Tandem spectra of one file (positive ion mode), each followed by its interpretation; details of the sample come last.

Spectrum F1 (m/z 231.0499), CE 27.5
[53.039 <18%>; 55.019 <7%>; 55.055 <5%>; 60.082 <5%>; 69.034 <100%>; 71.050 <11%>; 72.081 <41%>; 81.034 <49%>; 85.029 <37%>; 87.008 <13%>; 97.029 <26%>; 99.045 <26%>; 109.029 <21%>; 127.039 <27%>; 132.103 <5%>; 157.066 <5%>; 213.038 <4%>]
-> Ion formula C9H11O7+; adduct and structure open.
Ranked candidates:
- O=C(O)CC(=O)OCC1OC(O)C(O)C(O)C1O as [M+H-2H2O]+ 44%
- O=C1CC(=O)OC2C(O)C(O)OC(CO1)C2O as [M+H-H2O]+ 5%
- none of these 51%
Peak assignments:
- m/z 53.039 C4H5+
- m/z 55.019 C3H3O+
- m/z 55.055 C4H7+
- m/z 69.034 C4H5O+
- m/z 71.050 C4H7O+
- m/z 81.034 C5H5O+
- m/z 85.029 C4H5O2+
- m/z 87.008 C3H3O3+
- m/z 97.029 C5H5O2+
- m/z 99.045 C5H7O2+
- m/z 109.029 C6H5O2+
- m/z 127.039 C6H7O3+

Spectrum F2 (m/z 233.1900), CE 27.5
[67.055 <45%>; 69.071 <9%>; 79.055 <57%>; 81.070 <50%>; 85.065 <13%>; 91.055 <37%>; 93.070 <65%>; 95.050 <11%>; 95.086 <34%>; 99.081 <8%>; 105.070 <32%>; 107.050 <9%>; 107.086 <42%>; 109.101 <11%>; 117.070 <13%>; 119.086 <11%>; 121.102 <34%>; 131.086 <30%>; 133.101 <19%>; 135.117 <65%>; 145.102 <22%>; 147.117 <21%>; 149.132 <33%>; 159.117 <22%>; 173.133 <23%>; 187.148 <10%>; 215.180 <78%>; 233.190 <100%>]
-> Ion formula C16H25O+; adduct and structure open.
Peak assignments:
- m/z 67.055 C5H7+
- m/z 69.071 C5H9+
- m/z 79.055 C6H7+
- m/z 81.070 C6H9+
- m/z 85.065 C5H9O+
- m/z 91.055 C7H7+
- m/z 93.070 C7H9+
- m/z 95.050 C6H7O+
- m/z 95.086 C7H11+
- m/z 99.081 C6H11O+
- m/z 105.070 C8H9+
- m/z 107.050 C7H7O+
- m/z 107.086 C8H11+
- m/z 109.101 C8H13+
- m/z 117.070 C9H9+
- m/z 119.086 C9H11+
- m/z 121.102 C9H13+
- m/z 131.086 C10H11+
- m/z 133.101 C10H13+
- m/z 135.117 C10H15+
- m/z 145.102 C11H13+
- m/z 147.117 C11H15+
- m/z 149.132 C11H17+
- m/z 159.117 C12H15+
- m/z 173.133 C13H17+
- m/z 187.148 C14H19+
- m/z 215.180 C16H23+
- m/z 233.190 precursor

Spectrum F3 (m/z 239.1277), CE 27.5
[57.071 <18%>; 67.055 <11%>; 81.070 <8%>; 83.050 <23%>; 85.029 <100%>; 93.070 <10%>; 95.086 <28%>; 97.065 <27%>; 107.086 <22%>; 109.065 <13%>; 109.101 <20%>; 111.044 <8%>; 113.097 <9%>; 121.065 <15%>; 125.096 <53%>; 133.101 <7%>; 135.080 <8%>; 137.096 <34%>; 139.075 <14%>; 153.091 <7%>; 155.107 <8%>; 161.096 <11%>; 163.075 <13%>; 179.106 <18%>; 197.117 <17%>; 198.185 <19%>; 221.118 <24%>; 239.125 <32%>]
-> C13H19O4+; most likely C13H18O4 as [M+H]+. No structure assigned.
Peak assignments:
- m/z 57.071 C4H9+
- m/z 67.055 C5H7+
- m/z 81.070 C6H9+
- m/z 83.050 C5H7O+
- m/z 85.029 C4H5O2+
- m/z 93.070 C7H9+
- m/z 95.086 C7H11+
- m/z 97.065 C6H9O+
- m/z 107.086 C8H11+
- m/z 109.065 C7H9O+
- m/z 109.101 C8H13+
- m/z 111.044 C6H7O2+
- m/z 113.097 C7H13O+
- m/z 121.065 C8H9O+
- m/z 125.096 C8H13O+
- m/z 133.101 C10H13+
- m/z 135.080 C9H11O+
- m/z 137.096 C9H13O+
- m/z 139.075 C8H11O2+
- m/z 153.091 C9H13O2+
- m/z 155.107 C9H15O2+
- m/z 161.096 C11H13O+
- m/z 163.075 C10H11O2+
- m/z 179.106 C11H15O2+
- m/z 197.117 C11H17O3+
- m/z 221.118 C13H17O3+

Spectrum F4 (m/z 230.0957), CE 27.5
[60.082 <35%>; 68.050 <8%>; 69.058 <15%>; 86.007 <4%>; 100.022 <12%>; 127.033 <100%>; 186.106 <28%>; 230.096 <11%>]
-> Ergothioneine, C9H15N3O2S, [M+H]+, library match (level 2). SMILES C[N+](C)(C)C(Cc1cnc([S-])[nH]1)C(=O)O.
Peak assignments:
- m/z 60.082 C3H10N+ protonated trimethylamine
- m/z 68.050 C4H6N+
- m/z 86.007 C3H4NS+
- m/z 100.022 C4H6NS+
- m/z 127.033 C5H7N2S+
- m/z 186.106 C8H16N3S+
- m/z 230.096 precursor

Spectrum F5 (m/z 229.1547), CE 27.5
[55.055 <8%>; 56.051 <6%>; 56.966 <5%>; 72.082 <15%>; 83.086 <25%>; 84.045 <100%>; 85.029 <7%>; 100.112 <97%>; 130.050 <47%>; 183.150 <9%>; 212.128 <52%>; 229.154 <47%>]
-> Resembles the [M+H]+ spectrum of Theanine (CCNC(=O)CCC(N)C(=O)O, m/z 175.1077); the precursor differs by +C4H6. 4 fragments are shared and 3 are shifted. Likely C11H20N2O3, observed as [M+H]+. The formula is firmer than the structure. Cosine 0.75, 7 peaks.
Peak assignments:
- m/z 56.051 C3H6N+
- m/z 84.045 C4H6NO+
- m/z 85.029 C4H5O2+
- m/z 100.112 C6H14N+
- m/z 130.050 C5H8NO3+
- m/z 183.150 C10H19N2O+
- m/z 212.128 C11H18NO3+
- m/z 229.154 precursor

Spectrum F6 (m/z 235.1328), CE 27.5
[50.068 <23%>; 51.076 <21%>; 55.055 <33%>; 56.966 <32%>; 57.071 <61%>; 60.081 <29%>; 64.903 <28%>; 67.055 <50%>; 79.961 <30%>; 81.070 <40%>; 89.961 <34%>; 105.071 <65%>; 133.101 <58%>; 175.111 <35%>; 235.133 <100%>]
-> Ion formula C14H19O3+; adduct and structure open.
Peak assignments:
- m/z 55.055 C4H7+
- m/z 57.071 C4H9+
- m/z 67.055 C5H7+
- m/z 81.070 C6H9+
- m/z 105.071 C8H9+
- m/z 133.101 C10H13+
- m/z 175.111 C12H15O+
- m/z 235.133 precursor

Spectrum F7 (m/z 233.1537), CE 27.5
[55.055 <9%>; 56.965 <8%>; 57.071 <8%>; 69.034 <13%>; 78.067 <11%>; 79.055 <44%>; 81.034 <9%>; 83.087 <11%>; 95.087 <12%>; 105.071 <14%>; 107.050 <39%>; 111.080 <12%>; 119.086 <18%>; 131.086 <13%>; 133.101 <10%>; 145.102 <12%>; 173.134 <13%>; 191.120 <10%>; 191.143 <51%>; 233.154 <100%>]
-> Ion formula C15H21O2+; adduct and structure open.
Ranked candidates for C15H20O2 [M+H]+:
- CCCCC=CC#CC=CC=CCOC(C)=O (in silico) 13%
- none of these 87%
Peak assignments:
- m/z 55.055 C4H7+
- m/z 57.071 C4H9+
- m/z 69.034 C4H5O+
- m/z 79.055 C6H7+
- m/z 81.034 C5H5O+
- m/z 83.087 C6H11+
- m/z 95.087 C7H11+
- m/z 105.071 C8H9+
- m/z 107.050 C7H7O+
- m/z 111.080 C7H11O+
- m/z 119.086 C9H11+
- m/z 131.086 C10H11+
- m/z 133.101 C10H13+
- m/z 145.102 C11H13+
- m/z 173.134 C13H17+
- m/z 191.143 C13H19O+
- m/z 233.154 precursor

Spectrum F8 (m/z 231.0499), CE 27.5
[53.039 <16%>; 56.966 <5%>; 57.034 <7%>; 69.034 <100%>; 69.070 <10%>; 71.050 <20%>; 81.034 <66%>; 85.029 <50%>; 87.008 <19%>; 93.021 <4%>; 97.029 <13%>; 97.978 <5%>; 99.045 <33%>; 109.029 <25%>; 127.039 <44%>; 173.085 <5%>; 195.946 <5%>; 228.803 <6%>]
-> Ion formula C9H11O7+; adduct and structure open.
Ranked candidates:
- O=C(O)CC(=O)OCC1OC(O)C(O)C(O)C1O as [M+H-2H2O]+ 44%
- O=C1CC(=O)OC2C(O)C(O)OC(CO1)C2O as [M+H-H2O]+ 5%
- none of these 51%
Peak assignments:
- m/z 53.039 C4H5+
- m/z 57.034 C3H5O+
- m/z 69.034 C4H5O+
- m/z 69.070 C5H9+
- m/z 71.050 C4H7O+
- m/z 81.034 C5H5O+
- m/z 85.029 C4H5O2+
- m/z 87.008 C3H3O3+
- m/z 97.029 C5H5O2+
- m/z 99.045 C5H7O2+
- m/z 109.029 C6H5O2+
- m/z 127.039 C6H7O3+

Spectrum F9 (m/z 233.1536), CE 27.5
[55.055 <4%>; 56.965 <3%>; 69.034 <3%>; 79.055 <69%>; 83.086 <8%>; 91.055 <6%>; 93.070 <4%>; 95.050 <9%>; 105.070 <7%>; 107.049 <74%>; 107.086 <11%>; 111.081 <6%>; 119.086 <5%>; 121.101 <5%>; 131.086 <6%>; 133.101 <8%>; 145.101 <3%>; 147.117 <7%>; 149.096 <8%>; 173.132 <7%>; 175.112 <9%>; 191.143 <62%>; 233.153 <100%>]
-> Ion formula C15H21O2+; adduct and structure open.
Peak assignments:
- m/z 55.055 C4H7+
- m/z 69.034 C4H5O+
- m/z 79.055 C6H7+
- m/z 83.086 C6H11+
- m/z 91.055 C7H7+
- m/z 93.070 C7H9+
- m/z 95.050 C6H7O+
- m/z 105.070 C8H9+
- m/z 107.049 C7H7O+
- m/z 107.086 C8H11+
- m/z 111.081 C7H11O+
- m/z 119.086 C9H11+
- m/z 121.101 C9H13+
- m/z 131.086 C10H11+
- m/z 133.101 C10H13+
- m/z 145.101 C11H13+
- m/z 147.117 C11H15+
- m/z 149.096 C10H13O+
- m/z 173.132 C13H17+
- m/z 175.112 C12H15O+
- m/z 191.143 C13H19O+
- m/z 233.153 precursor

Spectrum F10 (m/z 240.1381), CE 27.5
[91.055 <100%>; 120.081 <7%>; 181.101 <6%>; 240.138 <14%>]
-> Ion formula C16H18NO+; adduct and structure open. Class: Benzene and substituted derivatives.
Peak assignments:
- m/z 91.055 C7H7+
- m/z 120.081 C8H10N+
- m/z 181.101 C14H13+
- m/z 240.138 precursor

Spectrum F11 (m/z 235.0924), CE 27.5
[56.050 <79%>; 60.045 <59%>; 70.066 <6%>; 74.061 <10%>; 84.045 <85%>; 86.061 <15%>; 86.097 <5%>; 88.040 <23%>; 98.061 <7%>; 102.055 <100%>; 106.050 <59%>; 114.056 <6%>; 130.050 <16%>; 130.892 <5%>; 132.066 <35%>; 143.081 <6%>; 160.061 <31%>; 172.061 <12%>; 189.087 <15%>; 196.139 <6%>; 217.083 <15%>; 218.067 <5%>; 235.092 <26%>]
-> C8H15N2O6+; most likely C8H14N2O6 as [M+H]+. No structure assigned.
Ranked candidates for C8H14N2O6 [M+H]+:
- NC(CCC(=O)NC(CO)C(=O)O)C(=O)O 19%
- H-glu-ser-oh, NC(CCC(=O)O)C(=O)NC(CO)C(=O)O 13%
- Ethylenediaminetriacetic acid, O=C(O)CNCCN(CC(=O)O)CC(=O)O 5%
- NC(CCC(=O)OCC(N)C(=O)O)C(=O)O 4%
- none of these 59%
Peak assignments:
- m/z 56.050 C3H6N+
- m/z 60.045 C2H6NO+
- m/z 70.066 C4H8N+
- m/z 74.061 C3H8NO+
- m/z 84.045 C4H6NO+
- m/z 86.061 C4H8NO+
- m/z 86.097 C5H12N+
- m/z 88.040 C3H6NO2+
- m/z 98.061 C5H8NO+
- m/z 102.055 C4H8NO2+
- m/z 106.050 C3H8NO3+
- m/z 114.056 C5H8NO2+
- m/z 130.050 C5H8NO3+
- m/z 132.066 C5H10NO3+
- m/z 143.081 C6H11N2O2+
- m/z 160.061 C6H10NO4+
- m/z 172.061 C7H10NO4+
- m/z 189.087 C7H13N2O4+
- m/z 217.083 C8H13N2O5+
- m/z 218.067 C8H12NO6+
- m/z 235.092 precursor

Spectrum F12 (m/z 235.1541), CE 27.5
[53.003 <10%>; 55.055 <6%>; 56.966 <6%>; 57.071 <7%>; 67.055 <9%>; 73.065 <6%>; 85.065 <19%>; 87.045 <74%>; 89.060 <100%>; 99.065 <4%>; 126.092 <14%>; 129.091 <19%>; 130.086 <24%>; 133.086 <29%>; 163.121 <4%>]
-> C11H23O5+; most likely C11H22O5 as [M+H]+. No structure assigned.
Ranked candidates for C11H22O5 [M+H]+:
- 2-[2-[2-(2-prop-2-enoxyethoxy)ethoxy]ethoxy]ethanol, C=CCOCCOCCOCCOCCO 38%
- 2-[2-[2-(2-prop-1-en-2-yloxyethoxy)ethoxy]ethoxy]ethanol, C=C(C)OCCOCCOCCOCCO 12%
- none of these 50%
Peak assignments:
- m/z 53.003 C3HO+
- m/z 55.055 C4H7+
- m/z 57.071 C4H9+
- m/z 67.055 C5H7+
- m/z 73.065 C4H9O+
- m/z 85.065 C5H9O+
- m/z 87.045 C4H7O2+
- m/z 89.060 C4H9O2+
- m/z 129.091 C7H13O2+
- m/z 133.086 C6H13O3+

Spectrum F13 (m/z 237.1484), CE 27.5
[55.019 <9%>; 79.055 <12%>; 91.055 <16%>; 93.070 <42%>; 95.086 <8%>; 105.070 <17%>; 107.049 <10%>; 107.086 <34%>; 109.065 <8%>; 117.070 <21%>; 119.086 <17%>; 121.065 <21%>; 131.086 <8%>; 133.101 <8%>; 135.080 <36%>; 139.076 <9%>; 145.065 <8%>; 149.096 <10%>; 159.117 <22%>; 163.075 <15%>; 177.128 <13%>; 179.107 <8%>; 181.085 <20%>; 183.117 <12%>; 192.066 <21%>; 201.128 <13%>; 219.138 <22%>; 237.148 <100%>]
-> Ion formula C14H21O3+; adduct and structure open.
Peak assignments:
- m/z 55.019 C3H3O+
- m/z 79.055 C6H7+
- m/z 91.055 C7H7+
- m/z 93.070 C7H9+
- m/z 95.086 C7H11+
- m/z 105.070 C8H9+
- m/z 107.049 C7H7O+
- m/z 107.086 C8H11+
- m/z 109.065 C7H9O+
- m/z 117.070 C9H9+
- m/z 119.086 C9H11+
- m/z 121.065 C8H9O+
- m/z 131.086 C10H11+
- m/z 133.101 C10H13+
- m/z 135.080 C9H11O+
- m/z 139.076 C8H11O2+
- m/z 149.096 C10H13O+
- m/z 159.117 C12H15+
- m/z 163.075 C10H11O2+
- m/z 177.128 C12H17O+
- m/z 179.107 C11H15O2+
- m/z 183.117 C14H15+
- m/z 201.128 C14H17O+
- m/z 219.138 C14H19O2+
- m/z 237.148 precursor

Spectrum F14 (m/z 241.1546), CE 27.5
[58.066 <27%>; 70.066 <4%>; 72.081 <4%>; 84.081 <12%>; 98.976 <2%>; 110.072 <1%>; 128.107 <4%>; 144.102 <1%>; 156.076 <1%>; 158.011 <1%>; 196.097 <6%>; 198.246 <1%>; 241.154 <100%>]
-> Ion formula C12H21N2O3+; adduct and structure open.
Ranked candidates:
- N,N-dimethyl-prolyl-proline, C[N+]1(C)CCCC1C(=O)N1CCCC1C(=O)O as [M]+ 30%
- CN(C)CCC=CC(=O)N1CCCC1C(=O)O as [M+H]+ (in silico) 3%
- none of these 67%
Peak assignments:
- m/z 58.066 C3H8N+
- m/z 70.066 C4H8N+
- m/z 72.081 C4H10N+
- m/z 84.081 C5H10N+
- m/z 128.107 C7H14NO+
- m/z 144.102 C7H14NO2+
- m/z 196.097 C10H14NO3+
- m/z 241.154 precursor

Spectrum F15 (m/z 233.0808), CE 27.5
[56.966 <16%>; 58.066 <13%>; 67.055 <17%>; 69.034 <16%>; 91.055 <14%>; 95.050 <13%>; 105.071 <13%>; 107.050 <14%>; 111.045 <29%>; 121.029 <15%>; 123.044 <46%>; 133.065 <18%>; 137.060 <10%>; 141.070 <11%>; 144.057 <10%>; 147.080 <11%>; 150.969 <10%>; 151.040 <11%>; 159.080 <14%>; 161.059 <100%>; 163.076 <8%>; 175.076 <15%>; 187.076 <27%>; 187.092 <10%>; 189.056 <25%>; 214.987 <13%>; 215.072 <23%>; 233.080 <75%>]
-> Ion formula C13H13O4+; adduct and structure open.
Peak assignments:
- m/z 67.055 C5H7+
- m/z 69.034 C4H5O+
- m/z 91.055 C7H7+
- m/z 95.050 C6H7O+
- m/z 105.071 C8H9+
- m/z 107.050 C7H7O+
- m/z 111.045 C6H7O2+
- m/z 121.029 C7H5O2+
- m/z 123.044 C7H7O2+
- m/z 133.065 C9H9O+
- m/z 137.060 C8H9O2+
- m/z 141.070 C11H9+
- m/z 144.057 C10H8O+•
- m/z 147.080 C10H11O+
- m/z 151.040 C8H7O3+
- m/z 159.080 C11H11O+
- m/z 161.059 C10H9O2+
- m/z 163.076 C10H11O2+
- m/z 175.076 C11H11O2+
- m/z 187.076 C12H11O2+
- m/z 189.056 C11H9O3+
- m/z 215.072 C13H11O3+
- m/z 233.080 precursor

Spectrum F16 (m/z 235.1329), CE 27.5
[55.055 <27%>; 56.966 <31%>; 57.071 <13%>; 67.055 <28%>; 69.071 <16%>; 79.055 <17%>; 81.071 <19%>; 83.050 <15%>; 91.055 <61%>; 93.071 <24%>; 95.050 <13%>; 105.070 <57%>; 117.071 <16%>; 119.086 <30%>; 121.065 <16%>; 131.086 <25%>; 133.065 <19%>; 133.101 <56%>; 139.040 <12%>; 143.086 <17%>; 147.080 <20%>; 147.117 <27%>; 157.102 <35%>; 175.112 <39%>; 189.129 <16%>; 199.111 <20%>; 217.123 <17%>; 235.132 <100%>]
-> Ion formula C14H19O3+; adduct and structure open.
Peak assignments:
- m/z 55.055 C4H7+
- m/z 57.071 C4H9+
- m/z 67.055 C5H7+
- m/z 69.071 C5H9+
- m/z 79.055 C6H7+
- m/z 81.071 C6H9+
- m/z 83.050 C5H7O+
- m/z 91.055 C7H7+
- m/z 93.071 C7H9+
- m/z 95.050 C6H7O+
- m/z 105.070 C8H9+
- m/z 117.071 C9H9+
- m/z 119.086 C9H11+
- m/z 121.065 C8H9O+
- m/z 131.086 C10H11+
- m/z 133.065 C9H9O+
- m/z 133.101 C10H13+
- m/z 139.040 C7H7O3+
- m/z 143.086 C11H11+
- m/z 147.080 C10H11O+
- m/z 147.117 C11H15+
- m/z 157.102 C12H13+
- m/z 175.112 C12H15O+
- m/z 189.129 C13H17O+
- m/z 199.111 C14H15O+
- m/z 217.123 C14H17O2+
- m/z 235.132 precursor

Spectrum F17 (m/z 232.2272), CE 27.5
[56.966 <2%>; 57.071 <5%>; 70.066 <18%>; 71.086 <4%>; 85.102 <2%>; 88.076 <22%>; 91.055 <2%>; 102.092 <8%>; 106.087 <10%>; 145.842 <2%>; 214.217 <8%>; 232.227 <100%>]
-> Ion formula C13H30NO2+; adduct and structure open.
Peak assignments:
- m/z 57.071 C4H9+
- m/z 71.086 C5H11+
- m/z 85.102 C6H13+
- m/z 214.217 C13H28NO+
- m/z 232.227 precursor

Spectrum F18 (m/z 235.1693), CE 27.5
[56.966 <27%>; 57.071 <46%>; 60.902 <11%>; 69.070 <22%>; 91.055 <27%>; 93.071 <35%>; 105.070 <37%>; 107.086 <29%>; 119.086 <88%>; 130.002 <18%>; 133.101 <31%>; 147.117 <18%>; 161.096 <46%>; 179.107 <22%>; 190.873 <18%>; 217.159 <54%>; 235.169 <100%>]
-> Ion formula C15H23O2+; adduct and structure open.
Peak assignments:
- m/z 57.071 C4H9+
- m/z 69.070 C5H9+
- m/z 91.055 C7H7+
- m/z 93.071 C7H9+
- m/z 105.070 C8H9+
- m/z 107.086 C8H11+
- m/z 119.086 C9H11+
- m/z 133.101 C10H13+
- m/z 147.117 C11H15+
- m/z 161.096 C11H13O+
- m/z 179.107 C11H15O2+
- m/z 217.159 C15H21O+
- m/z 235.169 precursor

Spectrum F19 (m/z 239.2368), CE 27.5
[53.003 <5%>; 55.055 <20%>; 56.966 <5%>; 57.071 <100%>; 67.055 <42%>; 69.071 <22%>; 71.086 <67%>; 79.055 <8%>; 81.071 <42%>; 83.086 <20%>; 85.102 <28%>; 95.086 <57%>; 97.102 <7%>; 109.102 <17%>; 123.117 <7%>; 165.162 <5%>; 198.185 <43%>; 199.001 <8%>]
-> Ion formula C16H31O+; adduct and structure open. Class: Fatty Acyls.
Peak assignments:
- m/z 55.055 C4H7+
- m/z 57.071 C4H9+
- m/z 67.055 C5H7+
- m/z 69.071 C5H9+
- m/z 71.086 C5H11+
- m/z 79.055 C6H7+
- m/z 81.071 C6H9+
- m/z 83.086 C6H11+
- m/z 85.102 C6H13+
- m/z 95.086 C7H11+
- m/z 97.102 C7H13+
- m/z 109.102 C8H13+
- m/z 123.117 C9H15+

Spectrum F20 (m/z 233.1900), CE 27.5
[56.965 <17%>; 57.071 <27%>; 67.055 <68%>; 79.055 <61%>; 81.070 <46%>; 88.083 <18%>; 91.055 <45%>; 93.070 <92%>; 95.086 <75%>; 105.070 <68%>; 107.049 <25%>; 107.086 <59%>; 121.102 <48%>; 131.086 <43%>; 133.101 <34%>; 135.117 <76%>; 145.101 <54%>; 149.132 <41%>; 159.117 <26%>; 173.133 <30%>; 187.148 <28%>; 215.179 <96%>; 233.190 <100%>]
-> Ion formula C16H25O+; adduct and structure open.
Peak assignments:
- m/z 57.071 C4H9+
- m/z 67.055 C5H7+
- m/z 79.055 C6H7+
- m/z 81.070 C6H9+
- m/z 91.055 C7H7+
- m/z 93.070 C7H9+
- m/z 95.086 C7H11+
- m/z 105.070 C8H9+
- m/z 107.049 C7H7O+
- m/z 107.086 C8H11+
- m/z 121.102 C9H13+
- m/z 131.086 C10H11+
- m/z 133.101 C10H13+
- m/z 135.117 C10H15+
- m/z 145.101 C11H13+
- m/z 149.132 C11H17+
- m/z 159.117 C12H15+
- m/z 173.133 C13H17+
- m/z 187.148 C14H19+
- m/z 215.179 C16H23+
- m/z 233.190 precursor

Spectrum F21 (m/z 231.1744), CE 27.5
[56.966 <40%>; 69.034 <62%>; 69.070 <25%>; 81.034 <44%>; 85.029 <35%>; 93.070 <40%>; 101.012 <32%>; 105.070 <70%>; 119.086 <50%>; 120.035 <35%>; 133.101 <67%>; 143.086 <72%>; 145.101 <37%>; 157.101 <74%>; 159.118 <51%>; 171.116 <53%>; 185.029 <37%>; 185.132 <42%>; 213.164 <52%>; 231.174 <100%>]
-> Ion formula C16H23O+; adduct and structure open.
Peak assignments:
- m/z 69.034 C4H5O+
- m/z 69.070 C5H9+
- m/z 81.034 C5H5O+
- m/z 93.070 C7H9+
- m/z 105.070 C8H9+
- m/z 119.086 C9H11+
- m/z 133.101 C10H13+
- m/z 143.086 C11H11+
- m/z 145.101 C11H13+
- m/z 157.101 C12H13+
- m/z 159.118 C12H15+
- m/z 185.132 C14H17+
- m/z 213.164 C16H21+
- m/z 231.174 precursor

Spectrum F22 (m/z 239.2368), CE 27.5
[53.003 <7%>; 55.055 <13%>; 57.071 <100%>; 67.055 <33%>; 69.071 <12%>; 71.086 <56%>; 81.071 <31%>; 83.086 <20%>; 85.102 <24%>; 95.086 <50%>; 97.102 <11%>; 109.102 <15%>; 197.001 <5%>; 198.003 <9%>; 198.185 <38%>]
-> Ion formula C16H31O+; adduct and structure open.
Peak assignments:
- m/z 55.055 C4H7+
- m/z 57.071 C4H9+
- m/z 67.055 C5H7+
- m/z 69.071 C5H9+
- m/z 71.086 C5H11+
- m/z 81.071 C6H9+
- m/z 83.086 C6H11+
- m/z 85.102 C6H13+
- m/z 95.086 C7H11+
- m/z 97.102 C7H13+
- m/z 109.102 C8H13+

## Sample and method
Study organism: Physcomitrium patens
Acquired on: Q Exactive
Data set: Reference metabolome of Physcomitrium patens, several tissues, redundant spectra removed
